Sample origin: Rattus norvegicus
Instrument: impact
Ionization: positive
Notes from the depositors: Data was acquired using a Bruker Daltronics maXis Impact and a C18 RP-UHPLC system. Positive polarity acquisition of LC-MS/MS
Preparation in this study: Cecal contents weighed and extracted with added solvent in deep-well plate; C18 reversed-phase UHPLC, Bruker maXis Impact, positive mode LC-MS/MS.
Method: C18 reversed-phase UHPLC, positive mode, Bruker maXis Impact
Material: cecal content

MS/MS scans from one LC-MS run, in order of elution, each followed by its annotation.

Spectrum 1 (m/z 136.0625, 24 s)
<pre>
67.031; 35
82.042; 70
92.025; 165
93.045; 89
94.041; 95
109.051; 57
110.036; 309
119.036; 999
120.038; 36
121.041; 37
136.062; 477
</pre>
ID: Ion formula C5H6N5+; adduct and structure open. Class: Imidazopyrimidines.
Peaks: 136.062 precursor | 119.036 C5H3N4+ (NH3 lost) | 109.051 C4H5N4+ (HCN lost) | 94.041 C4H4N3+ (CH2N2 lost) | 92.025 C4H2N3+ (CH4N2 lost)

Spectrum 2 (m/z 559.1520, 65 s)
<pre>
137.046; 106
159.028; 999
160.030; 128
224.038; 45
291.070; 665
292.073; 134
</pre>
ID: Ion formula C20H24N8NaO10+; adduct and structure open.

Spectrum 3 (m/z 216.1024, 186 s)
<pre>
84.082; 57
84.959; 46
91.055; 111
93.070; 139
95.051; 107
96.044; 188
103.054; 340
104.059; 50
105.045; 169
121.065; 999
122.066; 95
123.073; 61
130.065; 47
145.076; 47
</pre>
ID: Ion C13H14NO2+, likely [M+H]+ of C13H13NO2; structure open.
Peaks: 130.065 C9H8N+ (C4H6O2 lost) | 121.065 C8H9O+ (C5H5NO lost) | 103.054 C8H7+ | 96.044 C5H6NO+ | 93.070 C7H9+ | 91.055 C7H7+ | 84.082 C5H10N+

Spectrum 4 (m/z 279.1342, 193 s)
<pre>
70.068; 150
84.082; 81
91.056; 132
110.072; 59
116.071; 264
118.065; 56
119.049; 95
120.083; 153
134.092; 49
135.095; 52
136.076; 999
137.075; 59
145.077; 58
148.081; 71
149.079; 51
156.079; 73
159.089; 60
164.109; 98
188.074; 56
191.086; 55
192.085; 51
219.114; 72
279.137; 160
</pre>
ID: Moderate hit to tyrosyl-proline, NC(Cc1ccc(O)cc1)C(=O)N1CCCC1C(=O)O; C14H18N2O4 as [M+H]+. The formula is firmer than the structure.
Peaks: 279.137 precursor | 136.076 C8H10NO+ | 119.049 C8H7O+ | 118.065 C8H8N+ | 116.071 C5H10NO2+

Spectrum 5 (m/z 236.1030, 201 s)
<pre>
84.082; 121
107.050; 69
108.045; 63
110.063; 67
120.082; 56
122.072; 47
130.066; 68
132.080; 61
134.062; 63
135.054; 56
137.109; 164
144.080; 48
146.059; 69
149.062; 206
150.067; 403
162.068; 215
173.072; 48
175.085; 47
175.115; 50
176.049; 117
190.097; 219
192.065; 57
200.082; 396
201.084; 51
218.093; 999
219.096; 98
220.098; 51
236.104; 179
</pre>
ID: Ion C11H14N3O3+, likely [M+H]+ of C11H13N3O3; structure open.
Peaks: 236.104 precursor | 218.093 C11H12N3O2+ (H2O lost) | 200.082 C11H10N3O+ (2 H2O lost) | 190.097 C10H12N3O+ (CH2O2 lost) | 176.049 C10H8O3+• | 173.072 C10H9N2O+ (CH5NO2 lost) | 162.068 C10H10O2+• | 150.067 C7H8N3O+ (C4H6O2 lost) | 137.109 C8H13N2+ (C3HNO3 lost) | 132.080 C9H10N+ | 130.066 C9H8N+ | 122.072 C6H8N3+ | 108.045 C6H6NO+ | 107.050 C7H7O+ | 84.082 C5H10N+
Ranked candidates for C11H13N3O3 [M+H]+: O=C(O)CCCNc1nc2ccc(O)cc2[nH]1 (in silico), p=18% | something else, p=82%

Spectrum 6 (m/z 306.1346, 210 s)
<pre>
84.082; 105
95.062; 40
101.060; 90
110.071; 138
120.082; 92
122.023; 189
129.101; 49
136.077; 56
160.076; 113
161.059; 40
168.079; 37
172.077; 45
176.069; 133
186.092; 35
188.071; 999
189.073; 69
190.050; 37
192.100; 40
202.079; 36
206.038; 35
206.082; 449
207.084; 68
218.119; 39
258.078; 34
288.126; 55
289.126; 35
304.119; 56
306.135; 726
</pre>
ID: Best ion formula, uncertain: C16H20NO5+.
Peaks: 306.135 precursor | 288.126 C16H18NO4+ (H2O lost) | 206.082 C11H12NO3+ | 188.071 C11H10NO2+ | 172.077 C11H10NO+ | 160.076 C10H10NO+ | 122.023 C6H4NO2+ | 120.082 C8H10N+ | 101.060 C5H9O2+ | 84.082 C5H10N+

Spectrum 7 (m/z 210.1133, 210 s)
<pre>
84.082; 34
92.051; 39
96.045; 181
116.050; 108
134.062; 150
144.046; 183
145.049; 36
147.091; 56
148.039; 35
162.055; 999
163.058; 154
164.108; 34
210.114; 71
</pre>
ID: Ion formula C11H16NO3+; adduct and structure open.
Peaks: 210.114 precursor | 162.055 C9H8NO2+ (C2H8O lost) | 144.046 C9H6NO+ (C2H10O2 lost) | 116.050 C8H6N+ (C3H10O3 lost) | 96.045 C5H6NO+

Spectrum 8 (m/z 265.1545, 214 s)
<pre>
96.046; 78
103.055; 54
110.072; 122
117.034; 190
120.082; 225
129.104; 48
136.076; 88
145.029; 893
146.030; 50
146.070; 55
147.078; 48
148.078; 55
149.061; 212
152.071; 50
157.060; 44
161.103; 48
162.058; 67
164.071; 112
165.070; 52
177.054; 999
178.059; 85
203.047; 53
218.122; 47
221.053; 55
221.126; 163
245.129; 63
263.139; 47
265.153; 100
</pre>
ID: C14H20N2O3, seen as [M+H]+; assigned to Feruloylputrescine, COc1cc(C=CC(=O)NCCCCN)ccc1O.
Peaks: 265.153 precursor | 177.054 C10H9O3+ feruloyl acylium | 165.070 C13H9+ | 164.071 C9H10NO2+ | 152.071 C8H10NO2+ | 149.061 C9H9O2+ from *C=Cc1ccc(O)c(OC)c1 | 145.029 C9H5O2+ | 136.076 C8H10NO+ | 120.082 C8H10N+ | 117.034 C8H5O+ | 103.055 C8H7+
Ranked candidates for C14H20N2O3 [M+H]+: Feruloylputrescine, COc1cc(C=CC(=O)NCCCCN)ccc1O, p=94% | something else, p=6%
